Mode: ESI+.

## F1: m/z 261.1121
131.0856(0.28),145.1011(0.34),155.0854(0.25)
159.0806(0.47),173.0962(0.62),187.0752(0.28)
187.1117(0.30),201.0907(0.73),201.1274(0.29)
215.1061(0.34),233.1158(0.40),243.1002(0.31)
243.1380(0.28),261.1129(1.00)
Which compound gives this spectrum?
Composition C15H17O4+; not identified further. Estimated probability 1.00. Observed at 6.1 min.
Annotated peaks: 131.0856 C10H11+; 155.0854 C12H11+; 159.0806 C11H11O+; 173.0962 C12H13O+ (loss of C3H4O3); 187.0752 C12H11O2+ (loss of C3H6O2); 187.1117 C13H15O+ (loss of C2H2O3); 201.0907 C13H13O2+ (loss of C2H4O2); 215.1061 C14H15O2+ (loss of CH2O2); 261.1129 C15H17O4+ (precursor)

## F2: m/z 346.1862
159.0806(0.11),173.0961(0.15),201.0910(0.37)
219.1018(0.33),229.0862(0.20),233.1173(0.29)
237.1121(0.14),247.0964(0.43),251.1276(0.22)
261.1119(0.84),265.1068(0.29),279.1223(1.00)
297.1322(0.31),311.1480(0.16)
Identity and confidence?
Ion C16H28NO7+, likely [M+NH4]+ of C16H24O7; structure open. Estimated probability 0.98. Observed at 6.2 min.
Annotated peaks: 159.0806 C11H11O+; 173.0961 C12H13O+; 201.0910 C13H13O2+; 219.1018 C13H15O3+; 229.0862 C14H13O3+; 233.1173 C14H17O3+; 237.1121 C13H17O4+; 247.0964 C14H15O4+ (loss of C2H13NO3); 251.1276 C14H19O4+ (loss of C2H9NO3); 261.1119 C15H17O4+ (loss of CH11NO3); 265.1068 C14H17O5+ (loss of C2H11NO2); 279.1223 C15H19O5+ (loss of CH9NO2); 311.1480 C16H23O6+ (loss of H2O + NH3)

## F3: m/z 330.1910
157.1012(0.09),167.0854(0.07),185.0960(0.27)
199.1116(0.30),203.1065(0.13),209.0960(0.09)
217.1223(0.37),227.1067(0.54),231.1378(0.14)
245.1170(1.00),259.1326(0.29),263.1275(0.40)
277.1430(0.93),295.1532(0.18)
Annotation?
Ion C16H28NO6+, likely [M+NH4]+ of C16H24O6; structure open. Estimated probability 1.00. Observed at 6.2 min.
Annotated peaks: 157.1012 C12H13+; 167.0854 C13H11+; 185.0960 C13H13O+; 199.1116 C14H15O+; 203.1065 C13H15O2+; 217.1223 C14H17O2+; 227.1067 C15H15O2+; 231.1378 C15H19O2+ (loss of CH9NO4); 245.1170 C15H17O3+ (loss of CH11NO3); 259.1326 C16H19O3+ (loss of H9NO3); 263.1275 C15H19O4+ (loss of CH9NO2); 277.1430 C16H21O4+ (loss of 2 H2O + NH3); 295.1532 C16H23O5+ (loss of H2O + NH3)

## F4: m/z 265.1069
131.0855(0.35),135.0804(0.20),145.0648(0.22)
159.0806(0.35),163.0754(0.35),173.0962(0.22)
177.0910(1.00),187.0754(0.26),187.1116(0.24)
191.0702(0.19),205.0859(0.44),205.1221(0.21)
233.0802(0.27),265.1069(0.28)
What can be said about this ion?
Composition C14H17O5+; not identified further. Estimated probability 0.99. May be an in-source fragment of F2. Observed at 6.2 min.
Annotated peaks: 131.0855 C10H11+; 135.0804 C9H11O+; 145.0648 C10H9O+; 159.0806 C11H11O+; 163.0754 C10H11O2+; 173.0962 C12H13O+ (loss of C2H4O4); 177.0910 C11H13O2+ (loss of C3H4O3); 187.0754 C12H11O2+ (loss of C2H6O3); 187.1116 C13H15O+ (loss of CH2O4); 191.0702 C11H11O3+ (loss of C3H6O2); 205.0859 C12H13O3+ (loss of C2H4O2); 233.0802 C13H13O4+ (loss of CH4O); 265.1069 C14H17O5+ (precursor)

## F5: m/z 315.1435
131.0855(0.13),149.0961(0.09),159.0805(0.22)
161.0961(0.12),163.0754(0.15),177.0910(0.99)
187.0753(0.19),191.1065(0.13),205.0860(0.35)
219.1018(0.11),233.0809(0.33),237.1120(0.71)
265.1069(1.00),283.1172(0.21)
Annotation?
Ion C15H23O7+, likely [M+H]+ of C15H22O7; structure open. Estimated probability 0.95. Observed at 6.2 min.
Annotated peaks: 131.0855 C10H11+; 149.0961 C10H13O+; 159.0805 C11H11O+; 161.0961 C11H13O+; 163.0754 C10H11O2+; 177.0910 C11H13O2+; 187.0753 C12H11O2+; 191.1065 C12H15O2+; 205.0860 C12H13O3+; 219.1018 C13H15O3+ (loss of C2H8O4); 233.0809 C13H13O4+ (loss of C2H10O3); 237.1120 C13H17O4+ (loss of C2H6O3); 265.1069 C14H17O5+ (loss of CH6O2); 283.1172 C14H19O6+ (loss of CH4O)

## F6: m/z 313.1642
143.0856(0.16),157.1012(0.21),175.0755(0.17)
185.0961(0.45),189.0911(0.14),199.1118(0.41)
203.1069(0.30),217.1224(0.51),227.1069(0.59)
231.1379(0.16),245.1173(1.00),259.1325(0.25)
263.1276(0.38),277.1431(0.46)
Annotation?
Composition C16H25O6+; not identified further. Estimated probability 0.91. Observed at 6.2 min.
Annotated peaks: 143.0856 C11H11+; 157.1012 C12H13+; 185.0961 C13H13O+; 199.1118 C14H15O+; 203.1069 C13H15O2+; 217.1224 C14H17O2+ (loss of C2H8O4); 227.1069 C15H15O2+ (loss of CH10O4); 231.1379 C15H19O2+ (loss of CH6O4); 245.1173 C15H17O3+ (loss of CH8O3); 259.1325 C16H19O3+ (loss of 3 H2O); 263.1276 C15H19O4+ (loss of CH6O2); 277.1431 C16H21O4+ (loss of 2 H2O)

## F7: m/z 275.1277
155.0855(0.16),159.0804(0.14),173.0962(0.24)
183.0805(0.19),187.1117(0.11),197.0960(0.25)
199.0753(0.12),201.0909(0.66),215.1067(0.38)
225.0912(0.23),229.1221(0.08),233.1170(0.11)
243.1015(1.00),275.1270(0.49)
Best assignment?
Composition C16H19O4+; not identified further. Estimated probability 1.00. Observed at 6.2 min.
Annotated peaks: 155.0855 C12H11+; 159.0804 C11H11O+; 173.0962 C12H13O+; 183.0805 C13H11O+ (loss of C3H8O3); 187.1117 C13H15O+ (loss of C3H4O3); 197.0960 C14H13O+ (loss of C2H6O3); 199.0753 C13H11O2+ (loss of C3H8O2); 201.0909 C13H13O2+ (loss of C3H6O2); 215.1067 C14H15O2+ (loss of C2H4O2); 225.0912 C15H13O2+ (loss of CH6O2); 229.1221 C15H17O2+ (loss of CH2O2); 233.1170 C14H17O3+ (loss of C2H2O); 243.1015 C15H15O3+ (loss of CH4O); 275.1270 C16H19O4+ (precursor)

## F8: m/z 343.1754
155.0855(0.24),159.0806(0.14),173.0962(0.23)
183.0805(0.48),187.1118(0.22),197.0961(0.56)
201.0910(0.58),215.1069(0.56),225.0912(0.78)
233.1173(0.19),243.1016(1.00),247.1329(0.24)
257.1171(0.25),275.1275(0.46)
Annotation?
Ion C17H27O7+, likely [M+H]+ of C17H26O7; structure open. Estimated probability 0.97. Observed at 6.2 min.
Annotated peaks: 155.0855 C12H11+; 159.0806 C11H11O+; 173.0962 C12H13O+; 183.0805 C13H11O+; 187.1118 C13H15O+; 197.0961 C14H13O+; 215.1069 C14H15O2+; 225.0912 C15H13O2+; 233.1173 C14H17O3+; 243.1016 C15H15O3+; 247.1329 C15H19O3+ (loss of C2H8O4); 257.1171 C16H17O3+ (loss of CH10O4); 275.1275 C16H19O4+ (loss of CH8O3)

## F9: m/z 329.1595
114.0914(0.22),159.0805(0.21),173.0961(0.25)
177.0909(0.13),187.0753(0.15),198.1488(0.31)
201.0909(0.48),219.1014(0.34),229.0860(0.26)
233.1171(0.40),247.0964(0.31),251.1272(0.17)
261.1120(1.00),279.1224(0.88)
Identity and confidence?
Ion C16H25O7+, likely [M+H]+ of C16H24O7; structure open. Estimated probability 0.96. Observed at 6.2 min.
Annotated peaks: 159.0805 C11H11O+; 173.0961 C12H13O+; 177.0909 C11H13O2+; 201.0909 C13H13O2+; 219.1014 C13H15O3+; 229.0860 C14H13O3+; 233.1171 C14H17O3+ (loss of C2H8O4); 247.0964 C14H15O4+ (loss of C2H10O3); 251.1272 C14H19O4+ (loss of C2H6O3); 261.1120 C15H17O4+ (loss of CH8O3); 279.1224 C15H19O5+ (loss of CH6O2)

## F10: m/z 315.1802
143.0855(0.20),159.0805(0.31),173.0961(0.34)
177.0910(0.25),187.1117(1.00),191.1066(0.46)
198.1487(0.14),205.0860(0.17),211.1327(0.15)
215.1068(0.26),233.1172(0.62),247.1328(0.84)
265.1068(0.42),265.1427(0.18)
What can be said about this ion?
Ion C16H27O6+, likely [M+H]+ of C16H26O6; structure open. Estimated probability 0.97. Observed at 6.2 min.
Annotated peaks: 143.0855 C11H11+; 159.0805 C11H11O+; 173.0961 C12H13O+; 187.1117 C13H15O+; 211.1327 C12H19O3+; 215.1068 C14H15O2+; 233.1172 C14H17O3+ (loss of C2H10O3); 247.1328 C15H19O3+ (loss of CH8O3); 265.1427 C15H21O4+ (loss of CH6O2)

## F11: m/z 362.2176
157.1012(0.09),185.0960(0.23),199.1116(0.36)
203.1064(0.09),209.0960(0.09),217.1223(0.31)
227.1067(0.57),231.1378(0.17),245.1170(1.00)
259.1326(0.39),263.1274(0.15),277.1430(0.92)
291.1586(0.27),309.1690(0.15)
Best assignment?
Ion C17H32NO7+, likely [M+NH4]+ of C17H28O7; structure open. Estimated probability 0.99. Observed at 6.2 min.
Annotated peaks: 157.1012 C12H13+; 185.0960 C13H13O+; 199.1116 C14H15O+; 217.1223 C14H17O2+; 231.1378 C15H19O2+; 245.1170 C15H17O3+; 259.1326 C16H19O3+; 263.1274 C15H19O4+ (loss of C2H13NO3); 277.1430 C16H21O4+ (loss of CH11NO3); 291.1586 C17H23O4+ (loss of H9NO3); 309.1690 C17H25O5+ (loss of 2 H2O + NH3)

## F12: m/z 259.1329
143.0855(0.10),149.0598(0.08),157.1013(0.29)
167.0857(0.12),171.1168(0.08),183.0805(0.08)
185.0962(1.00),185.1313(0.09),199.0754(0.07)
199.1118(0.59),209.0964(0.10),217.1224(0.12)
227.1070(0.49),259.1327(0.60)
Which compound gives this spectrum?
Composition C16H19O3+; not identified further. Estimated probability 1.00. Observed at 6.3 min.
Annotated peaks: 143.0855 C11H11+; 149.0598 C9H9O2+; 157.1013 C12H13+; 167.0857 C13H11+ (loss of C3H8O3); 171.1168 C13H15+ (loss of C3H4O3); 183.0805 C13H11O+ (loss of C3H8O2); 185.0962 C13H13O+ (loss of C3H6O2); 199.0754 C13H11O2+ (loss of C3H8O); 199.1118 C14H15O+ (loss of C2H4O2); 209.0964 C15H13O+ (loss of CH6O2); 217.1224 C14H17O2+ (loss of C2H2O); 227.1070 C15H15O2+ (loss of CH4O); 259.1327 C16H19O3+ (precursor)

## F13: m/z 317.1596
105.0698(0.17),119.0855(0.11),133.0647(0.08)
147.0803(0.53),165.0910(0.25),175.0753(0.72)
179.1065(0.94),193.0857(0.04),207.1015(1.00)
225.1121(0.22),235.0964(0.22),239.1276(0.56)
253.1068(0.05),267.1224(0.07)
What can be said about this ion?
Ion C15H25O7+, likely [M+H]+ of C15H24O7; structure open. Estimated probability 0.99. Observed at 6.4 min.
Annotated peaks: 105.0698 C8H9+; 119.0855 C9H11+; 133.0647 C9H9O+; 147.0803 C10H11O+; 165.0910 C10H13O2+; 179.1065 C11H15O2+; 207.1015 C12H15O3+; 225.1121 C12H17O4+ (loss of C3H8O3); 235.0964 C13H15O4+ (loss of C2H10O3); 239.1276 C13H19O4+ (loss of C2H6O3); 253.1068 C13H17O5+ (loss of C2H8O2); 267.1224 C14H19O5+ (loss of CH6O2)

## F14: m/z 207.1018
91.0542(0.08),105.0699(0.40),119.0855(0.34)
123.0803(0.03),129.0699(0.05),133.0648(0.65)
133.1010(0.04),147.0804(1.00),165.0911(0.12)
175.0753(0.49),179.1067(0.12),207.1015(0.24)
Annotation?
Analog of 5-Methylmellein (Cc1ccc(O)c2c1CC(C)OC2=O); mass difference +14.0157, +CH2. That gives C12H14O3 ([M+H]+). The scaffold is a hypothesis. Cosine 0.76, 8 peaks. Co-elutes with F13, which gives this ion as a fragment: possibly formed in the source. Observed at 6.4 min.
Annotated peaks: 91.0542 C7H7+; 105.0699 C8H9+; 119.0855 C9H11+ (loss of C3H4O3); 123.0803 C8H11O+ (loss of C4H4O2); 129.0699 C10H9+ (loss of C2H6O3); 133.1010 C10H13+ (loss of C2H2O3); 147.0804 C10H11O+ (loss of C2H4O2); 165.0911 C10H13O2+ (loss of C2H2O); 175.0753 C11H11O2+ (loss of CH4O); 179.1067 C11H15O2+ (loss of CO); 207.1015 C12H15O3+ (precursor)

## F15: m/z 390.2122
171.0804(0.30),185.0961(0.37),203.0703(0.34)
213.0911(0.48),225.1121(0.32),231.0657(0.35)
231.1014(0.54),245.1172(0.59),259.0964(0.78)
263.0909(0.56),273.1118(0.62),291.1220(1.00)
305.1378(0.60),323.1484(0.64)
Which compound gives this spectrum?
Ion C18H32NO8+, likely [M+NH4]+ of C18H28O8; structure open. Estimated probability 0.95. Observed at 6.4 min.
Annotated peaks: 171.0804 C12H11O+; 185.0961 C13H13O+; 203.0703 C12H11O3+; 213.0911 C14H13O2+; 225.1121 C12H17O4+; 245.1172 C15H17O3+; 259.0964 C15H15O4+; 273.1118 C16H17O4+; 291.1220 C16H19O5+ (loss of C2H13NO3); 305.1378 C17H21O5+ (loss of CH11NO3); 323.1484 C17H23O6+ (loss of CH9NO2)

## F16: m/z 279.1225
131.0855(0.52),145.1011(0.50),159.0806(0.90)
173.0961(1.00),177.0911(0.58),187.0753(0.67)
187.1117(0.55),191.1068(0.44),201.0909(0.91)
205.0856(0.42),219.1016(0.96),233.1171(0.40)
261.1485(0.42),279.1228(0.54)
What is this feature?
Composition C15H19O5+; not identified further. Estimated probability 1.00. Observed at 6.5 min.
Annotated peaks: 131.0855 C10H11+; 159.0806 C11H11O+; 173.0961 C12H13O+; 177.0911 C11H13O2+; 187.0753 C12H11O2+ (loss of C3H8O3); 187.1117 C13H15O+ (loss of C2H4O4); 191.1068 C12H15O2+ (loss of C3H4O3); 201.0909 C13H13O2+ (loss of C2H6O3); 205.0856 C12H13O3+ (loss of C3H6O2); 219.1016 C13H15O3+ (loss of C2H4O2); 233.1171 C14H17O3+ (loss of CH2O2); 279.1228 C15H19O5+ (precursor)

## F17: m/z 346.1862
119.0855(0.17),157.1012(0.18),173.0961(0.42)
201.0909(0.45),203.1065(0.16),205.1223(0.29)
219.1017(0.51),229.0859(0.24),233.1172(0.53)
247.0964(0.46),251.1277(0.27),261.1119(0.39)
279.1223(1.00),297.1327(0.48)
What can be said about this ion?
Ion C16H28NO7+, likely [M+NH4]+ of C16H24O7; structure open. Estimated probability 0.99. Observed at 6.5 min.
Annotated peaks: 119.0855 C9H11+; 157.1012 C12H13+; 173.0961 C12H13O+; 201.0909 C13H13O2+; 203.1065 C13H15O2+; 205.1223 C13H17O2+; 219.1017 C13H15O3+; 229.0859 C14H13O3+; 233.1172 C14H17O3+; 247.0964 C14H15O4+ (loss of C2H13NO3); 251.1277 C14H19O4+ (loss of C2H9NO3); 261.1119 C15H17O4+ (loss of CH11NO3); 279.1223 C15H19O5+ (loss of CH9NO2); 297.1327 C15H21O6+ (loss of CH7NO)

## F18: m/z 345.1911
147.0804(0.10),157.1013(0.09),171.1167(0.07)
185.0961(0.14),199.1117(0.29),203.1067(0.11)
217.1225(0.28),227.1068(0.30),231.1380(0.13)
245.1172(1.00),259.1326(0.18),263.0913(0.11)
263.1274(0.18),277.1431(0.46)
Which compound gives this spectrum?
Ion C17H29O7+, likely [M+H]+ of C17H28O7; structure open. Estimated probability 0.99. Observed at 6.5 min.
Annotated peaks: 147.0804 C10H11O+; 157.1013 C12H13+; 171.1167 C13H15+; 185.0961 C13H13O+; 199.1117 C14H15O+; 217.1225 C14H17O2+; 227.1068 C15H15O2+; 231.1380 C15H19O2+; 245.1172 C15H17O3+; 259.1326 C16H19O3+ (loss of CH10O4); 263.1274 C15H19O4+ (loss of C2H10O3); 277.1431 C16H21O4+ (loss of CH8O3)

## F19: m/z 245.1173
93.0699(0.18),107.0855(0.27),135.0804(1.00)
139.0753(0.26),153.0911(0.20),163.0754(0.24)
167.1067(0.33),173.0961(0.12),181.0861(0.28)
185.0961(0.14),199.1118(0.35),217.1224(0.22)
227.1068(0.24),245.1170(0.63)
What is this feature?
Composition C15H17O3+; not identified further. Estimated probability 1.00. Observed at 6.5 min.
Annotated peaks: 93.0699 C7H9+; 107.0855 C8H11+; 135.0804 C9H11O+; 139.0753 C8H11O2+; 153.0911 C9H13O2+ (loss of C6H4O); 163.0754 C10H11O2+ (loss of C5H6O); 173.0961 C12H13O+ (loss of C3H4O2); 181.0861 C10H13O3+ (loss of C5H4); 185.0961 C13H13O+ (loss of C2H4O2); 199.1118 C14H15O+ (loss of CH2O2); 217.1224 C14H17O2+ (loss of CO); 227.1068 C15H15O2+ (loss of H2O); 245.1170 C15H17O3+ (precursor)

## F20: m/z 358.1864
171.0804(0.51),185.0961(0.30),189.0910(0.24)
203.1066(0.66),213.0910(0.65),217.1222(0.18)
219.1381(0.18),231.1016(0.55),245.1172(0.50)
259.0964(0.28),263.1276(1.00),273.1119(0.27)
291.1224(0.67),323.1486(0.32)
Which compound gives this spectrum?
Composition C17H28NO7+; not identified further. Estimated probability 1.00. Observed at 6.5 min.
Annotated peaks: 171.0804 C12H11O+; 185.0961 C13H13O+; 189.0910 C12H13O2+; 213.0910 C14H13O2+; 217.1222 C14H17O2+; 219.1381 C14H19O2+; 231.1016 C14H15O3+; 245.1172 C15H17O3+; 259.0964 C15H15O4+ (loss of C2H13NO3); 263.1276 C15H19O4+ (loss of C2H9NO3); 273.1119 C16H17O4+ (loss of CH11NO3); 291.1224 C16H19O5+ (loss of CH9NO2); 323.1486 C17H23O6+ (loss of H2O + NH3)

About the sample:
Source given for the study: environmental samples
Instrument: Q Exactive
Run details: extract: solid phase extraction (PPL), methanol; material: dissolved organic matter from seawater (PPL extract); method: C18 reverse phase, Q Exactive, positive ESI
Title: Lab ETNP 2017 and 2018
Tags: DOM, marine metabolomes
